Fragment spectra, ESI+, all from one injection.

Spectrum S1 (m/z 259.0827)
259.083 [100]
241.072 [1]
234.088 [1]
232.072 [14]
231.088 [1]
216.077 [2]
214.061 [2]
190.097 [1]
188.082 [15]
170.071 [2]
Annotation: Composition C12H11N4O3+; not identified further. Estimated probability 0.99. Elutes at 116 s.
Annotated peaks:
  170.071: C10H8N3+
  188.082: C10H10N3O+
  214.061: C11H8N3O2+
  216.077: C11H10N3O2+
  231.088: C11H11N4O2+
  232.072: C11H10N3O3+
  241.072: C12H9N4O2+
  259.083: C12H11N4O3+ (precursor)

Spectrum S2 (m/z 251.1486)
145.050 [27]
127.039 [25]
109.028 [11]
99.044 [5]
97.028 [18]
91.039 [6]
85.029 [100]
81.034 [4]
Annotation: C11H23O6+; most likely C11H22O6 as [M+H]+. No structure assigned. Estimated probability 0.99. Elutes at 117 s.
Annotated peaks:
  81.034: C5H5O+
  85.029: C4H5O2+
  91.039: C3H7O3+
  97.028: C5H5O2+
  99.044: C5H7O2+
  109.028: C6H5O2+
  127.039: C6H7O3+

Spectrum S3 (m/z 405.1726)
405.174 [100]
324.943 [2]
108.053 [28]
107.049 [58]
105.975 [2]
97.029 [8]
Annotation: C16H30NaO10+; most likely C16H30O10 as [M+Na]+. No structure assigned. Likely class: Fatty Acyls. Another ion of the same compound would help confirm this. Estimated probability 0.91. Elutes at 124 s.
Annotated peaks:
  97.029: C5H5O2+
  107.049: C7H7O+
  405.174: C16H30NaO10+ (precursor)

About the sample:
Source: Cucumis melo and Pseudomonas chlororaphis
MS platform: Q Exactive
Preparation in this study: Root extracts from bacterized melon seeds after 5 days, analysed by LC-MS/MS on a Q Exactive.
Time: 5 days
Setting: root position: inicio
Material: seed root
Strain: 3610
Title: Bacterized roots 3
Repository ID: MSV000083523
